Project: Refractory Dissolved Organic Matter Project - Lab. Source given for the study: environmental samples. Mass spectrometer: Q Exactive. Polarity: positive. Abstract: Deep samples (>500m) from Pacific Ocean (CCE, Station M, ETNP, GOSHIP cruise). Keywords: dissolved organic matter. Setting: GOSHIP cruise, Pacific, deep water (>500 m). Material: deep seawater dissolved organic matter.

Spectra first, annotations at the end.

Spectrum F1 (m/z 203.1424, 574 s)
[157.101,1] [C12H13+ loss of C2H6O]
[161.096,8] [C11H13O+ loss of C3H6]
[161.132,1] [C12H17+ loss of C2H2O]
[170.108,1]
[175.075,1]
[175.111,2] [C12H15O+ loss of C2H4]
[185.132,8] [C14H17+ loss of H2O]
[203.142,100] [precursor]
Spectrum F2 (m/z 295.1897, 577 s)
[95.085,7] [C7H11+]
[107.085,5] [C8H11+]
[111.043,50] [C6H7O2+]
[133.101,29] [C10H13+]
[135.116,12] [C10H15+]
[153.127,8] [C10H17O+]
[165.090,37] [C10H13O2+]
[184.940,6]
[193.121,6] [C12H17O2+]
[203.104,5]
[207.101,28] [C12H15O3+ loss of C5H12O]
[217.158,10] [C15H21O+ loss of C2H6O3]
[221.116,23] [C13H17O3+ loss of C4H10O]
[221.153,44] [C14H21O2+ loss of C3H6O2]
[225.110,6] [C12H17O4+ loss of C5H10]
[235.165,12]
[239.127,70] [C13H19O4+ loss of C4H8]
[245.152,7] [C16H21O2+ loss of CH6O2]
[249.162,7]
[249.184,8] [C16H25O2+ loss of CH2O2]
[263.126,21]
[263.163,100] [C16H23O3+ loss of CH4O]
[263.198,13]
[267.135,6]
[277.119,5]
[277.216,12]
[280.108,7]
[295.191,42] [precursor]
Spectrum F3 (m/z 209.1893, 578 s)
[69.069,1] [C5H9+]
[83.049,4] [C5H7O+]
[83.085,2] [C6H11+]
[95.085,5] [C7H11+]
[96.080,1]
[97.064,3] [C6H9O+]
[107.085,2] [C8H11+]
[109.101,3] [C8H13+]
[111.044,2]
[111.080,7] [C7H11O+ loss of C7H14]
[111.116,2] [C8H15+ loss of C6H10O]
[121.101,2] [C9H13+ loss of C5H12O]
[123.116,1] [C9H15+ loss of C5H10O]
[125.059,1]
[125.096,9] [C8H13O+ loss of C6H12]
[135.116,6] [C10H15+ loss of C4H10O]
[139.111,3] [C9H15O+ loss of C5H10]
[149.132,2] [C11H17+ loss of C3H8O]
[151.148,2] [C11H19+ loss of C3H6O]
[153.054,3]
[153.127,16] [C10H17O+ loss of C4H8]
[166.135,2]
[167.142,19] [C11H19O+ loss of C3H6]
[181.100,1]
[181.122,3]
[191.106,2]
[191.179,2] [C14H23+ loss of H2O]
[209.189,100] [precursor]
Spectrum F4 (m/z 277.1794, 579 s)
[235.169,48] [C15H23O2+ loss of C2H2O]
[277.179,100] [precursor]
Spectrum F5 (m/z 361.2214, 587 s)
[129.018,100] [C5H5O4+]
[157.013,11] [C6H5O5+]
[185.080,55] [C9H13O4+]
Spectrum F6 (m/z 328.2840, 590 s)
[71.049,5] [C4H7O+]
[109.101,22] [C8H13+]
[111.116,5] [C8H15+]
[114.091,5]
[127.111,100] [C8H15O+]
[145.122,9] [C8H17O2+]
[149.132,23] [C11H17+]
[165.127,4] [C11H17O+]
[167.143,26] [C11H19O+]
[184.169,42] [C11H22NO+]
[185.153,6] [C11H21O2+]
[200.164,7] [C11H22NO2+]
[201.148,4] [C11H21O3+]
[202.180,7] [C11H24NO2+]
[211.205,5] [C14H27O+]
[311.257,22] [C19H35O3+ loss of NH3]
Spectrum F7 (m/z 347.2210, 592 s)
[133.065,4] [C9H9O+]
[189.127,8] [C13H17O+]
[199.111,6] [C14H15O+]
[207.101,9] [C12H15O3+]
[217.122,15] [C14H17O2+]
[259.132,81] [C16H19O3+ loss of C5H12O]
[263.163,9] [C16H23O3+ loss of C5H8O]
[315.195,100] [C20H27O3+ loss of CH4O]
[347.219,23] [precursor]
Spectrum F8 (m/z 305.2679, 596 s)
[57.070,11] [C4H9+]
[71.085,18] [C5H11+]
[85.101,21] [C6H13+]
[89.059,100]
[107.070,13] [C4H11O3+]
[123.117,4] [C9H15+]
[130.086,6]
[133.085,29]
[151.096,40] [C6H15O4+]
[245.153,6]
[245.190,8]
[273.147,6]
[273.185,11]
[287.202,9]
[287.233,7]
Spectrum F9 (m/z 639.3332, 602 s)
[125.096,4] [C8H13O+]
[189.111,6] [C9H17O4+]
[197.078,6] [C8H14NaO4+]
[203.127,7] [C10H19O4+]
[211.093,14] [C9H16NaO4+]
[225.109,17] [C10H18NaO4+]
[415.231,8] [C21H35O8+]
[429.247,6] [C22H37O8+]
[437.213,100] [C21H34NaO8+]
[438.216,21]
[451.229,88] [C22H36NaO8+]
[452.232,19]
[465.244,41] [C23H38NaO8+]
[466.248,9]
[639.332,81] [precursor]
Spectrum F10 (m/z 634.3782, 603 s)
[83.085,5] [C6H11+]
[97.101,13] [C7H13+]
[107.085,6] [C8H11+]
[111.080,25] [C7H11O+]
[114.090,18]
[125.095,49] [C8H13O+]
[129.090,5] [C7H13O2+]
[135.080,13] [C9H11O+]
[139.075,5] [C8H11O2+]
[143.070,44] [C7H11O3+]
[143.106,7] [C8H15O2+]
[153.090,13] [C9H13O2+]
[157.085,16] [C8H13O3+]
[157.122,11] [C9H17O2+]
[171.100,7] [C9H15O3+]
[175.096,22] [C8H15O4+]
[185.117,6] [C10H17O3+]
[189.111,24] [C9H17O4+]
[203.127,92] [C10H19O4+]
[224.128,8] [C12H18NO3+]
[227.126,5] [C12H19O4+]
[259.154,7] [C13H23O5+]
[383.208,9]
[411.239,5]
[415.231,100] [C21H35O8+]
[429.247,25] [C22H37O8+]
[443.262,61] [C23H39O8+]
[585.330,6]
Spectrum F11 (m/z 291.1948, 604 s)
[147.044,27] [C9H7O2+]
[179.070,52] [C10H11O3+]
[203.106,86] [C13H15O2+ loss of C5H12O]
[235.132,46] [C14H19O3+ loss of C4H8]
[249.184,100] [C16H25O2+ loss of C2H2O]
[259.169,53] [C17H23O2+ loss of CH4O]
[273.185,5] [C18H25O2+ loss of H2O]
[273.220,4]
[291.195,86] [precursor]
Spectrum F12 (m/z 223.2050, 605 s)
[69.033,3] [C4H5O+]
[69.070,1] [C5H9+]
[71.085,1] [C5H11+]
[81.069,1] [C6H9+]
[83.049,2] [C5H7O+]
[83.085,2] [C6H11+]
[95.085,1] [C7H11+]
[97.064,2] [C6H9O+]
[109.101,1] [C8H13+]
[111.080,5] [C7H11O+]
[121.101,1] [C9H13+]
[125.095,1] [C8H13O+ loss of C7H14]
[135.116,1] [C10H15+ loss of C5H12O]
[139.111,16] [C9H15O+ loss of C6H12]
[139.148,1] [C10H19+ loss of C5H8O]
[149.132,1] [C11H17+ loss of C4H10O]
[153.127,9] [C10H17O+ loss of C5H10]
[167.142,2] [C11H19O+ loss of C4H8]
[181.158,1] [C12H21O+ loss of C3H6]
[205.195,2] [C15H25+ loss of H2O]
[223.205,100] [precursor]
Spectrum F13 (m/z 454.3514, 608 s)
[114.091,29] [C6H12NO+]
[140.106,27] [C8H14NO+]
[141.090,17] [C8H13O2+]
[182.152,6] [C11H20NO+]
[196.169,25] [C12H22NO+]
[197.153,18] [C12H21O2+]
[214.179,42] [C12H24NO2+]
[226.179,45] [C13H24NO2+]
[258.206,8] [C14H28NO3+]
[259.189,9] [C14H27O4+]
[348.252,35]
[366.261,9] [C21H36NO4+ loss of C5H12O]
[380.278,100] [C22H38NO4+ loss of C4H10O]
[396.914,6]
[397.919,6]
[422.325,21] [C25H44NO4+ loss of CH4O]
[436.340,69] [C26H46NO4+ loss of H2O]
[454.353,13] [precursor]
Spectrum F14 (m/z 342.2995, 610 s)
[83.085,4] [C6H11+]
[97.101,5] [C7H13+]
[109.101,24] [C8H13+]
[111.116,6] [C8H15+]
[114.091,6] [C6H12NO+]
[127.111,100] [C8H15O+]
[145.122,8] [C8H17O2+]
[163.147,20] [C12H19+]
[179.142,4] [C12H19O+]
[181.158,22] [C12H21O+]
[198.184,40] [C12H24NO+]
[199.169,6] [C12H23O2+]
[214.179,7] [C12H24NO2+]
[216.195,7] [C12H26NO2+]
[325.272,15] [C20H37O3+ loss of NH3]
[342.299,8] [precursor]
Spectrum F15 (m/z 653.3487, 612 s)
[203.127,7] [C10H19O4+]
[211.093,8] [C9H16NaO4+]
[225.109,17] [C10H18NaO4+]
[429.247,7] [C22H37O8+]
[451.229,100] [C22H36NaO8+]
[452.232,22]
[465.244,56] [C23H38NaO8+]
[466.248,14]
[653.348,50] [precursor]
Spectrum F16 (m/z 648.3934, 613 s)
[83.085,5] [C6H11+]
[97.101,15] [C7H13+]
[107.085,9] [C8H11+]
[111.080,15] [C7H11O+]
[125.095,49] [C8H13O+]
[135.080,9] [C9H11O+]
[139.075,14] [C8H11O2+]
[143.106,9] [C8H15O2+]
[153.091,21] [C9H13O2+]
[157.085,20] [C8H13O3+]
[157.121,12] [C9H17O2+]
[171.101,9] [C9H15O3+]
[189.111,58] [C9H17O4+]
[203.127,100] [C10H19O4+]
[227.128,8]
[259.155,5]
[397.221,10] [C21H33O7+]
[411.240,5]
[429.247,96] [C22H37O8+]
[443.262,55] [C23H39O8+]
[599.342,5] [C31H51O11+ loss of CH7NO]
Spectrum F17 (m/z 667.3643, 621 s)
[203.127,7] [C10H19O4+]
[225.109,19] [C10H18NaO4+]
[443.263,7] [C23H39O8+]
[465.244,100] [C23H38NaO8+]
[466.248,25]
[467.252,5]
[667.364,30] [precursor]
Spectrum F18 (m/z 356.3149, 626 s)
[95.085,4] [C7H11+]
[97.101,5] [C7H13+]
[109.101,22] [C8H13+]
[111.116,7] [C8H15+]
[127.111,100] [C8H15O+]
[128.114,9]
[145.122,9] [C8H17O2+]
[175.148,4] [C13H19+]
[177.163,19] [C13H21+]
[195.174,20] [C13H23O+]
[212.200,39] [C13H26NO+]
[213.184,6] [C13H25O2+]
[213.204,6]
[228.195,5] [C13H26NO2+]
[230.211,5] [C13H28NO2+]
[339.288,9] [C21H39O3+ loss of NH3]
[356.316,5] [precursor]
Spectrum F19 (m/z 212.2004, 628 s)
[69.069,4] [C5H9+]
[81.069,4] [C6H9+]
[83.085,7] [C6H11+]
[86.060,2] [C4H8NO+]
[95.085,9] [C7H11+]
[97.064,5] [C6H9O+]
[97.101,13] [C7H13+]
[100.075,7] [C5H10NO+]
[107.085,4] [C8H11+]
[109.101,4] [C8H13+]
[111.080,6] [C7H11O+]
[111.116,7] [C8H15+]
[114.091,10] [C6H12NO+ loss of C7H14]
[121.101,9]
[123.117,3] [C9H15+ loss of C4H11NO]
[125.096,5] [C8H13O+ loss of C5H13N]
[128.107,7] [C7H14NO+ loss of C6H12]
[135.116,7] [C10H15+ loss of C3H11NO]
[137.132,2] [C10H17+ loss of C3H9NO]
[139.112,4] [C9H15O+ loss of C4H11N]
[142.122,5] [C8H16NO+ loss of C5H10]
[149.132,2] [C11H17+ loss of C2H9NO]
[153.127,2] [C10H17O+ loss of C3H9N]
[153.164,2] [C11H21+ loss of C2H5NO]
[156.138,4] [C9H18NO+ loss of C4H8]
[177.163,47] [C13H21+ loss of H2O + NH3]
[195.174,33] [C13H23O+ loss of NH3]
[212.200,100] [precursor]
Spectrum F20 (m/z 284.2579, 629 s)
[72.080,56] [C4H10N+]
[101.902,5]
[114.091,18] [C6H12NO+]
[161.963,5]
[165.967,5]
[174.210,5]
[213.053,5]
[266.192,5]
[266.249,15]
[284.260,100] [precursor]
Spectrum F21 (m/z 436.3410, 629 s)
[153.091,100] [C9H13O2+]
[154.094,7]
[175.148,6] [C13H19+]
[193.158,6] [C13H21O+]
[209.153,53] [C13H21O2+]
[210.156,6]
[228.195,15] [C13H26NO2+]
Spectrum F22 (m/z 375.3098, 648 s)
[85.100,5] [C6H13+]
[87.044,100] [C4H7O2+]
[127.057,6]
[171.047,7]
[319.148,5]

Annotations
F1 (203.1424): Ion formula C14H19O+; adduct and structure open. Estimated probability 1.00.
F2 (295.1897): Ion C17H27O4+, likely [M+H]+ of C17H26O4; structure open. Estimated probability 0.93.
F3 (209.1893): Ion formula C14H25O+; adduct and structure open.
F4 (277.1794): Ion formula C17H25O3+; adduct and structure open. Estimated probability 0.99.
F5 (361.2214): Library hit: Tributyl citrate; C18H32O7; [M+H]+; CCCCOC(=O)CC(O)(CC(=O)OCCCC)C(=O)OCCCC.
F6 (328.2840): Ion formula C19H38NO3+; adduct and structure open.
F7 (347.2210): Ion C21H31O4+, likely [M+H]+ of C21H30O4; structure open. Estimated probability 0.92.
F8 (305.2679): Ion C17H37O4+, likely [M+H]+ of C17H36O4; structure open.
Chance of each structure for C17H36O4 [M+H]+: 2-[2-(2-undecoxyethoxy)ethoxy]ethanol, CCCCCCCCCCCOCCOCCOCCO 0.44 | none of these 0.56
F9 (639.3332): Ion C31H52NaO12+, likely [M+Na]+ of C31H52O12; structure open. Estimated probability 0.98.
F10 (634.3782): Ion C31H56NO12+, likely [M+NH4]+ of C31H52O12; structure open.
F11 (291.1948): Ion formula C18H27O3+; adduct and structure open. Estimated probability 1.00.
F12 (223.2050): Ion C15H27O+, likely [M+H]+ of C15H26O; structure open. Estimated probability 0.99.
F13 (454.3514): Best ion formula, uncertain: C26H48NO5+. Estimated probability 0.88.
F14 (342.2995): Ion formula C20H40NO3+; adduct and structure open. Estimated probability 0.91.
F15 (653.3487): Ion C32H54NaO12+, likely [M+Na]+ of C32H54O12; structure open.
F16 (648.3934): Ion C32H58NO12+, likely [M+NH4]+ of C32H54O12; structure open.
F17 (667.3643): Ion C33H56NaO12+, likely [M+Na]+ of C33H56O12; structure open.
Chance of each structure for C33H56O12 [M+Na]+: COC(=O)CCCCCCCC(=O)OCC(COC(=O)CCCCCCCC(=O)OC)OC(=O)CCCCCCCC(=O)OC (in silico) 0.20 | none of these 0.80
F18 (356.3149): Ion formula C21H42NO3+; adduct and structure open. Estimated probability 0.94.
F19 (212.2004): Ion formula C13H26NO+; adduct and structure open.
F20 (284.2579): Ion formula C17H34NO2+; adduct and structure open. Estimated probability 0.97.
F21 (436.3410): Best ion formula, uncertain: C26H46NO4+.
F22 (375.3098): Ion C21H43O5+, likely [M+H]+ of C21H42O5; structure open. Estimated probability 0.93.
Chance of each structure for C21H42O5 [M+H]+: 2-[2-(2-tridecoxyethoxy)ethoxy]ethyl acetate, CCCCCCCCCCCCCOCCOCCOCCOC(C)=O 0.28 | nonyl 4-[2-(2-butoxyethoxy)ethoxy]butanoate, CCCCCCCCCOC(=O)CCCOCCOCCOCCCC 0.03 | none of these 0.69
